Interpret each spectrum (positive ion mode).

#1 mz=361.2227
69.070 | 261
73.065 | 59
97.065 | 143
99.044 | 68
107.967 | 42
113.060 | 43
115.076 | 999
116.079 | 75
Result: Ion C18H33O7+, likely [M+H]+ of C18H32O7; structure open. Elutes at 4.1 min.
Annotated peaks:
- 115.076 C6H11O2+
- 113.060 C6H9O2+
- 99.044 C5H7O2+
- 97.065 C6H9O+
- 73.065 C4H9O+
- 69.070 C5H9+
Structure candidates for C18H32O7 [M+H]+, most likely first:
- 6-[6-(6-hydroxyhexanoyloxy)hexanoyloxy]hexanoic acid, O=C(O)CCCCCOC(=O)CCCCCOC(=O)CCCCCO, p=16%
- CCCC(O)CC(=O)OC(CCC)CC(=O)OC(CCC)CC(=O)O (in silico), p=5%
- something else, p=79%

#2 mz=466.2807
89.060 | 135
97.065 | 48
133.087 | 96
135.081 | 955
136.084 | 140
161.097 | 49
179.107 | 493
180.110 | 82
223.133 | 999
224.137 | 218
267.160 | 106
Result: Ion C25H40NO7+, likely [M+NH4]+ of C25H36O7; structure open. Class: Benzene and substituted derivatives. Elutes at 4.4 min.
Annotated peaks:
- 267.160 C15H23O4+ (loss of C10H17NO3)
- 223.133 C13H19O3+
- 179.107 C11H15O2+
- 161.097 C11H13O+
- 135.081 C9H11O+
- 97.065 C6H9O+
Structure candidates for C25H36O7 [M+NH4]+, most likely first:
- CC(C)(c1ccc(OCCOCCO)cc1)c1ccc(OCCOCCOCCO)cc1 (in silico), p=21%
- something else, p=79%

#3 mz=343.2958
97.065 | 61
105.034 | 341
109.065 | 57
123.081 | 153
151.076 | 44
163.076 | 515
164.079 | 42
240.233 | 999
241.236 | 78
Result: The ion is C19H39N2O3+. Class: Carboxylic acids and derivatives. Elutes at 4.5 min.
Annotated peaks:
- 240.233 C15H30NO+ (loss of C4H9NO2)
- 163.076 C10H11O2+ (loss of C9H28N2O)
- 151.076 C9H11O2+ (loss of C10H28N2O)
- 109.065 C7H9O+
- 105.034 C7H5O+
- 97.065 C6H9O+

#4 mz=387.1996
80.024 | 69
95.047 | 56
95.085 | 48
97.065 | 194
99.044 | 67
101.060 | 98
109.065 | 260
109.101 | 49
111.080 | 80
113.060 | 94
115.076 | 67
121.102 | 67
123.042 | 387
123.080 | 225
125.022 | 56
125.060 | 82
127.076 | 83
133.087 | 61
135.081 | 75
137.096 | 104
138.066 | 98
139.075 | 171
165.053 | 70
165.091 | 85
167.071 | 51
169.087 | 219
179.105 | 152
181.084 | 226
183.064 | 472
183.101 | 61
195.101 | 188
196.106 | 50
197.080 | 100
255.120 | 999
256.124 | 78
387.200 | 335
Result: Ion C17H32NaO8+, likely [M+Na]+ of C17H32O8; structure open. Elutes at 3.2 min.
Annotated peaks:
- 387.200 C17H32NaO8+ precursor
- 255.120 C11H20NaO5+ (loss of C6H12O3)
- 197.080 C8H14NaO4+ (loss of C9H18O4)
- 195.101 C9H16NaO3+ (loss of C8H16O5)
- 183.101 C10H15O3+
- 183.064 C7H12NaO4+
- 181.084 C8H14NaO3+
- 179.105 C9H16NaO2+
- 169.087 C9H13O3+
- 167.071 C9H11O3+
- 165.091 C10H13O2+
- 165.053 C7H10NaO3+
- 139.075 C8H11O2+
- 137.096 C9H13O+
- 135.081 C9H11O+
- 133.087 C6H13O3+
- 127.076 C7H11O2+
- 125.060 C7H9O2+
- 125.022 C4H6NaO3+
- 123.042 C5H8NaO2+
- 121.102 C9H13+
- 115.076 C6H11O2+
- 113.060 C6H9O2+
- 111.080 C7H11O+
- 109.101 C8H13+
- 109.065 C7H9O+
- 101.060 C5H9O2+
- 99.044 C5H7O2+
- 97.065 C6H9O+
- 95.085 C7H11+
- 95.047 C4H8NaO+

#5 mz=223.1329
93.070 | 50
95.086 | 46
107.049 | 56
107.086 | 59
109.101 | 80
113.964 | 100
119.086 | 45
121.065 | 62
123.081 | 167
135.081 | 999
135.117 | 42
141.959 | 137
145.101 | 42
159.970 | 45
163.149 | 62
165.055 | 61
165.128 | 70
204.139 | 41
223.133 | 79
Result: Ion C13H19O3+, likely [M+H]+ of C13H18O3; structure open. Elutes at 4.4 min.
Annotated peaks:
- 223.133 C13H19O3+ precursor
- 165.128 C11H17O+ (loss of C2H2O2)
- 165.055 C9H9O3+ (loss of C4H10)
- 145.101 C11H13+ (loss of C2H6O3)
- 135.117 C10H15+ (loss of C3H4O3)
- 135.081 C9H11O+ (loss of C4H8O2)
- 121.065 C8H9O+ (loss of C5H10O2)
- 119.086 C9H11+ (loss of C4H8O3)
- 109.101 C8H13+ (loss of C5H6O3)
- 107.086 C8H11+ (loss of C5H8O3)
- 107.049 C7H7O+ (loss of C6H12O2)
- 95.086 C7H11+ (loss of C6H8O3)
- 93.070 C7H9+ (loss of C6H10O3)

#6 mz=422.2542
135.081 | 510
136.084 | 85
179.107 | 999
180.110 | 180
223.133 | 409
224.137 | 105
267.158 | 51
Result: Ion C23H36NO6+, likely [M+NH4]+ of C23H32O6; structure open. Class: Benzene and substituted derivatives. Elutes at 4.4 min.
Annotated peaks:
- 223.133 C13H19O3+ (loss of C10H17NO3)
- 179.107 C11H15O2+
- 135.081 C9H11O+
Structure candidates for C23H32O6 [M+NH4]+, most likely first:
- CC(C)(c1ccc(OCCOCCO)cc1)c1ccc(OCCOCCO)cc1, p=18%
- CC(C)(c1ccc(OCCO)cc1)c1ccc(OCCOCCOCCO)cc1 (in silico), p=18%
- something else, p=64%

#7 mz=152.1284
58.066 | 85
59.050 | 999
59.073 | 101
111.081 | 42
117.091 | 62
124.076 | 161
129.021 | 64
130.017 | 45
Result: Ion C6H18NO3+, likely [M+NH4]+ of C6H14O3; structure open. Class: Organooxygen compounds. Elutes at 0.7 min.
Annotated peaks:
- 117.091 C6H13O2+ (loss of H2O + NH3)
- 59.050 C3H7O+ (loss of C3H11NO2)
Structure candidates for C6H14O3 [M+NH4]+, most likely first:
- poly(propylene glycol) macromolecule, CC(O)COC(C)CO, p=12%
- 1,1'-oxydi-2-propanol, CC(O)COCC(C)O, p=7%
- something else, p=81%

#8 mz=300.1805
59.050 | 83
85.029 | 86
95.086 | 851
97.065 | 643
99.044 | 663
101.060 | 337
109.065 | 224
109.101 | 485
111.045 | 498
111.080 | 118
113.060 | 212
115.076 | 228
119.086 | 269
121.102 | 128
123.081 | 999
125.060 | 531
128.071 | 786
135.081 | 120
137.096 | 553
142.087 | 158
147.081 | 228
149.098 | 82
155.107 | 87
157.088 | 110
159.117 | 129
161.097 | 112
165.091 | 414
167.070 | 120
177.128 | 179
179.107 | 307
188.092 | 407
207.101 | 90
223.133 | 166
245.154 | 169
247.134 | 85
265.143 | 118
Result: The ion is C15H26NO5+. Elutes at 3.9 min.
Annotated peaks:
- 265.143 C15H21O4+ (loss of H2O + NH3)
- 247.134 C15H19O3+ (loss of 2 H2O + NH3)
- 223.133 C13H19O3+ (loss of C2H7NO2)
- 207.101 C12H15O3+ (loss of C3H11NO2)
- 188.092 C8H14NO4+ (loss of C7H12O)
- 179.107 C11H15O2+ (loss of C4H11NO3)
- 177.128 C12H17O+ (loss of C3H9NO4)
- 167.070 C9H11O3+ (loss of C6H15NO2)
- 165.091 C10H13O2+ (loss of C5H13NO3)
- 161.097 C11H13O+ (loss of C4H13NO4)
- 159.117 C12H15+ (loss of C3H11NO5)
- 155.107 C9H15O2+ (loss of C6H11NO3)
- 147.081 C10H11O+ (loss of C5H15NO4)
- 137.096 C9H13O+ (loss of C6H13NO4)
- 135.081 C9H11O+ (loss of C6H15NO4)
- 125.060 C7H9O2+ (loss of C8H17NO3)
- 121.102 C9H13+ (loss of C6H13NO5)
- 119.086 C9H11+ (loss of C6H15NO5)
- 115.076 C6H11O2+ (loss of C9H15NO3)
- 113.060 C6H9O2+ (loss of C9H17NO3)
- 111.080 C7H11O+ (loss of C8H15NO4)
- 111.045 C6H7O2+ (loss of C9H19NO3)
- 109.101 C8H13+ (loss of C7H13NO5)
- 109.065 C7H9O+ (loss of C8H17NO4)
- 101.060 C5H9O2+ (loss of C10H17NO3)
- 99.044 C5H7O2+
- 97.065 C6H9O+
- 95.086 C7H11+
- 85.029 C4H5O2+
- 59.050 C3H7O+

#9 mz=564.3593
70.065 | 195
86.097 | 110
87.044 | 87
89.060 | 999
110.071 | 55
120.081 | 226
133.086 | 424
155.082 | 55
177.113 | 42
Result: The ion is C24H54NO13+. Class: Organooxygen compounds. Elutes at 2.8 min.
Annotated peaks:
- 177.113 C8H17O4+
- 133.086 C6H13O3+
- 89.060 C4H9O2+
- 87.044 C4H7O2+

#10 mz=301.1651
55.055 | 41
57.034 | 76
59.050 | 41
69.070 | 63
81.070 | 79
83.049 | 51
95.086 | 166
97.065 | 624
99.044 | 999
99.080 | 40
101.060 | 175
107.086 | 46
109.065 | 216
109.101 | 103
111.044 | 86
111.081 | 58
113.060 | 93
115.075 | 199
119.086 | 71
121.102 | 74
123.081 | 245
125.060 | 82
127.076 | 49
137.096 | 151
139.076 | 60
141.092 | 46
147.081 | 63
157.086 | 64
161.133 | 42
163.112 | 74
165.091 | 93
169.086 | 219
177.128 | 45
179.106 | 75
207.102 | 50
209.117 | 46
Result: The ion is C15H25O6+. Elutes at 3.7 min.
Annotated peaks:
- 209.117 C12H17O3+ (loss of C3H8O3)
- 207.102 C12H15O3+ (loss of C3H10O3)
- 179.106 C11H15O2+ (loss of C4H10O4)
- 177.128 C12H17O+ (loss of C3H8O5)
- 169.086 C9H13O3+ (loss of C6H12O3)
- 165.091 C10H13O2+ (loss of C5H12O4)
- 163.112 C11H15O+ (loss of C4H10O5)
- 161.133 C12H17+ (loss of C3H8O6)
- 157.086 C8H13O3+ (loss of C7H12O3)
- 147.081 C10H11O+ (loss of C5H14O5)
- 141.092 C8H13O2+ (loss of C7H12O4)
- 139.076 C8H11O2+ (loss of C7H14O4)
- 137.096 C9H13O+ (loss of C6H12O5)
- 127.076 C7H11O2+ (loss of C8H14O4)
- 125.060 C7H9O2+ (loss of C8H16O4)
- 121.102 C9H13+ (loss of C6H12O6)
- 119.086 C9H11+ (loss of C6H14O6)
- 115.075 C6H11O2+ (loss of C9H14O4)
- 113.060 C6H9O2+ (loss of C9H16O4)
- 111.081 C7H11O+ (loss of C8H14O5)
- 111.044 C6H7O2+ (loss of C9H18O4)
- 109.101 C8H13+ (loss of C7H12O6)
- 109.065 C7H9O+ (loss of C8H16O5)
- 107.086 C8H11+ (loss of C7H14O6)
- 101.060 C5H9O2+
- 99.080 C6H11O+
- 99.044 C5H7O2+
- 97.065 C6H9O+
- 95.086 C7H11+
- 83.049 C5H7O+
- 81.070 C6H9+
- 69.070 C5H9+
- 59.050 C3H7O+
- 57.034 C3H5O+
- 55.055 C4H7+

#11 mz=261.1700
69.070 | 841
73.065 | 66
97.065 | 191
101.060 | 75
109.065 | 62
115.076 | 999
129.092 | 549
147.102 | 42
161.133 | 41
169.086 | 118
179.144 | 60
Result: Ion C13H25O5+, likely [M+H]+ of C13H24O5; structure open. Elutes at 3.9 min.
Annotated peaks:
- 179.144 C12H19O+ (loss of CH6O4)
- 161.133 C12H17+ (loss of CH8O5)
- 147.102 C7H15O3+ (loss of C6H10O2)
- 129.092 C7H13O2+ (loss of C6H12O3)
- 115.076 C6H11O2+ (loss of C7H14O3)
- 109.065 C7H9O+ (loss of C6H16O4)
- 101.060 C5H9O2+ (loss of C8H16O3)
- 97.065 C6H9O+ (loss of C7H16O4)
- 73.065 C4H9O+ (loss of C9H16O4)
- 69.070 C5H9+ (loss of C8H16O5)

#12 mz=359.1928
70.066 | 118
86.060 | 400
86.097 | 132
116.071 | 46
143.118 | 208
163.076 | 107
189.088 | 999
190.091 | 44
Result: Ion C15H27N4O6+, likely [M+H]+ of C15H26N4O6; structure open. Class: Carboxylic acids and derivatives. Elutes at 0.6 min.
Annotated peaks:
- 189.088 C7H13N2O4+ (loss of C8H14N2O2)
- 163.076 C10H11O2+ (loss of C5H16N4O4)
- 143.118 C7H15N2O+
- 116.071 C5H10NO2+
- 86.097 C5H12N+
- 86.060 C4H8NO+
- 70.066 C4H8N+
Structure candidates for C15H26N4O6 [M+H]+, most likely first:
- CC(C)CC(NC(=O)CN)C(=O)N1CC(O)CC1C(=O)NCC(=O)O (in silico), p=10%
- CCC(C)C(NC(=O)CN)C(=O)N1CC(O)CC1C(=O)NCC(=O)O (in silico), p=4%
- something else, p=86%

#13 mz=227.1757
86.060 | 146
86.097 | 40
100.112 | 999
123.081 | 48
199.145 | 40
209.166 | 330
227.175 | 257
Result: The ion is C12H23N2O2+. Elutes at 1.4 min.
Annotated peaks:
- 227.175 C12H23N2O2+ precursor
- 209.166 C12H21N2O+ (loss of H2O)
- 199.145 C10H19N2O2+ (loss of C2H4)
- 100.112 C6H14N+ (loss of C6H9NO2)
- 86.097 C5H12N+ (loss of C7H11NO2)
- 86.060 C4H8NO+ (loss of C8H15NO)

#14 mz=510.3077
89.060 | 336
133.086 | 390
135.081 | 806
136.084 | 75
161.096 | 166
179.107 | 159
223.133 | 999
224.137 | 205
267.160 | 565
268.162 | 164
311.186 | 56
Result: Ion C27H44NO8+, likely [M+NH4]+ of C27H40O8; structure open. Class: Benzene and substituted derivatives. Elutes at 4.4 min.
Annotated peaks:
- 311.186 C17H27O5+ (loss of C10H17NO3)
- 267.160 C15H23O4+
- 223.133 C13H19O3+
- 179.107 C11H15O2+
- 161.096 C11H13O+
- 135.081 C9H11O+
Structure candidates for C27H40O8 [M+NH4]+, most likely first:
- CC(C)(c1ccc(OCCOCCOCCO)cc1)c1ccc(OCCOCCOCCO)cc1, p=25%
- CC(C)(c1ccc(OCCOCCO)cc1)c1ccc(OCCOCCOCCOCCO)cc1 (in silico), p=8%
- CCC(c1ccc(OCCOCCOCCO)cc1)c1ccc(OCCOCCOCCO)cc1, p=4%
- something else, p=63%

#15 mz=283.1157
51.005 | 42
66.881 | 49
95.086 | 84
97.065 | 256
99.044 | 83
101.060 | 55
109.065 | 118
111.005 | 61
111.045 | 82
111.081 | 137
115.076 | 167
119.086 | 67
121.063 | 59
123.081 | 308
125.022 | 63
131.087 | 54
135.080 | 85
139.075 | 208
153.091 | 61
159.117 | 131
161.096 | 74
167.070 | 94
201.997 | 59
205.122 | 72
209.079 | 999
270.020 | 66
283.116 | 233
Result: Ion C12H20NaO6+, likely [M+Na]+ of C12H20O6; structure open. Elutes at 2.6 min.
Annotated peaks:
- 283.116 C12H20NaO6+ precursor
- 209.079 C9H14NaO4+ (loss of C3H6O2)
- 167.070 C9H11O3+ (loss of C3H9NaO3)
- 161.096 C11H13O+ (loss of CH7NaO5)
- 153.091 C9H13O2+ (loss of C3H7NaO4)
- 139.075 C8H11O2+ (loss of C4H9NaO4)
- 125.022 C4H6NaO3+ (loss of C8H14O3)
- 121.063 C6H10NaO+ (loss of C6H10O5)
- 119.086 C9H11+ (loss of C3H9NaO6)
- 115.076 C6H11O2+ (loss of C6H9NaO4)
- 111.081 C7H11O+ (loss of C5H9NaO5)
- 111.045 C6H7O2+ (loss of C6H13NaO4)
- 111.005 C3H4NaO3+ (loss of C9H16O3)
- 109.065 C7H9O+ (loss of C5H11NaO5)
- 101.060 C5H9O2+ (loss of C7H11NaO4)
- 99.044 C5H7O2+ (loss of C7H13NaO4)
- 97.065 C6H9O+ (loss of C6H11NaO5)
- 95.086 C7H11+ (loss of C5H9NaO6)

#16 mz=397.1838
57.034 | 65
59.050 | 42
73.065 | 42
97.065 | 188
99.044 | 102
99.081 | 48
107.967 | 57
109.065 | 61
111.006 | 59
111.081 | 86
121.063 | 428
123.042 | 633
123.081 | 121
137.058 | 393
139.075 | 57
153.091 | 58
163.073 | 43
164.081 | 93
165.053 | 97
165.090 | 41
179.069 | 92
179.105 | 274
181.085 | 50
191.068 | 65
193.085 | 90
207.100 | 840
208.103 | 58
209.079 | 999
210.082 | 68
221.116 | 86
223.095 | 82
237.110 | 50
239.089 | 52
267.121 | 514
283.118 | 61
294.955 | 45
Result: Ion C18H30NaO8+, likely [M+Na]+ of C18H30O8; structure open. Elutes at 3.7 min.
Annotated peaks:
- 283.118 C14H19O6+ (loss of C4H11NaO2)
- 267.121 C12H20NaO5+ (loss of C6H10O3)
- 239.089 C10H16NaO5+ (loss of C8H14O3)
- 237.110 C11H18NaO4+ (loss of C7H12O4)
- 223.095 C10H16NaO4+ (loss of C8H14O4)
- 221.116 C11H18NaO3+ (loss of C7H12O5)
- 209.079 C9H14NaO4+ (loss of C9H16O4)
- 207.100 C10H16NaO3+ (loss of C8H14O5)
- 193.085 C9H14NaO3+
- 191.068 C9H12NaO3+
- 181.085 C8H14NaO3+
- 179.105 C9H16NaO2+
- 179.069 C8H12NaO3+
- 165.090 C8H14NaO2+
- 165.053 C7H10NaO3+
- 163.073 C8H12NaO2+
- 153.091 C9H13O2+
- 139.075 C8H11O2+
- 137.058 C6H10NaO2+
- 123.042 C5H8NaO2+
- 121.063 C6H10NaO+
- 111.081 C7H11O+
- 111.006 C3H4NaO3+
- 109.065 C7H9O+
- 99.081 C6H11O+
- 99.044 C5H7O2+
- 97.065 C6H9O+
- 73.065 C4H9O+
- 59.050 C3H7O+
- 57.034 C3H5O+

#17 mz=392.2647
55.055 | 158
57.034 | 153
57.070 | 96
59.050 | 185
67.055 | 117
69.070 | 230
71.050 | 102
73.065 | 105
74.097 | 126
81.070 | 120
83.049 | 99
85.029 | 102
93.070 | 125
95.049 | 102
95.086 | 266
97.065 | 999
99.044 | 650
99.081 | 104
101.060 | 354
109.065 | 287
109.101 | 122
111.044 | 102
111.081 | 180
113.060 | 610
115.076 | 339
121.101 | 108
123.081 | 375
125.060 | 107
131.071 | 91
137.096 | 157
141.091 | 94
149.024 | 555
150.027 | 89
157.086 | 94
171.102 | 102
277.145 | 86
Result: Ion C19H38NO7+, likely [M+NH4]+ of C19H34O7; structure open. Elutes at 4.0 min.
Annotated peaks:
- 171.102 C9H15O3+
- 157.086 C8H13O3+
- 149.024 C8H5O3+
- 141.091 C8H13O2+
- 137.096 C9H13O+
- 131.071 C6H11O3+
- 125.060 C7H9O2+
- 121.101 C9H13+
- 115.076 C6H11O2+
- 113.060 C6H9O2+
- 111.081 C7H11O+
- 111.044 C6H7O2+
- 109.101 C8H13+
- 109.065 C7H9O+
- 101.060 C5H9O2+
- 99.081 C6H11O+
- 99.044 C5H7O2+
- 97.065 C6H9O+
- 95.086 C7H11+
- 95.049 C6H7O+
- 93.070 C7H9+
- 85.029 C4H5O2+
- 83.049 C5H7O+
- 81.070 C6H9+
- 73.065 C4H9O+
- 71.050 C4H7O+
- 69.070 C5H9+
- 67.055 C5H7+
- 59.050 C3H7O+
- 57.070 C4H9+
- 57.034 C3H5O+
- 55.055 C4H7+

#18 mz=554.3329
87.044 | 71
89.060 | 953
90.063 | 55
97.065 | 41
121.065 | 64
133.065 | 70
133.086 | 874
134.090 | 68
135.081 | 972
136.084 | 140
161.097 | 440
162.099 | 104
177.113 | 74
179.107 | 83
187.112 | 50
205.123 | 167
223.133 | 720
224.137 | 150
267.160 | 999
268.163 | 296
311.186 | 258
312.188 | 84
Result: Ion C29H48NO9+, likely [M+NH4]+ of C29H44O9; structure open. Class: Benzene and substituted derivatives. Elutes at 4.5 min.
Annotated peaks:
- 311.186 C17H27O5+
- 267.160 C15H23O4+
- 223.133 C13H19O3+
- 205.123 C13H17O2+
- 187.112 C13H15O+
- 179.107 C11H15O2+
- 177.113 C8H17O4+
- 161.097 C11H13O+
- 135.081 C9H11O+
- 133.086 C6H13O3+
- 133.065 C9H9O+
- 121.065 C8H9O+
- 97.065 C6H9O+
- 89.060 C4H9O2+
- 87.044 C4H7O2+
Structure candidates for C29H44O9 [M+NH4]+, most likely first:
- CC(C)(c1ccc(OCCOCCOCCO)cc1)c1ccc(OCCOCCOCCOCCO)cc1 (in silico), p=16%
- CC(C)(c1ccc(OCCOCCOCCO)cc1)c1ccc(OCCOCCOCCO)c(CCO)c1, p=6%
- something else, p=78%

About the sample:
Organism: Homo sapiens
Mass spectrometer: Q Exactive
Preparation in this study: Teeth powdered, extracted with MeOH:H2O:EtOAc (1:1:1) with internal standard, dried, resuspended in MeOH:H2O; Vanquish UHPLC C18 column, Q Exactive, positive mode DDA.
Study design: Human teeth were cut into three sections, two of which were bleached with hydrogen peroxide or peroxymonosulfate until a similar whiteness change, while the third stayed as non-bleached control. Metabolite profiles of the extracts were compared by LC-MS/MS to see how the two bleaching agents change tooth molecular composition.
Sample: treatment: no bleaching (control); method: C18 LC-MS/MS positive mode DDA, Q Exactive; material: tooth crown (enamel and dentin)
Dataset: phase 3 300 human teeth samples
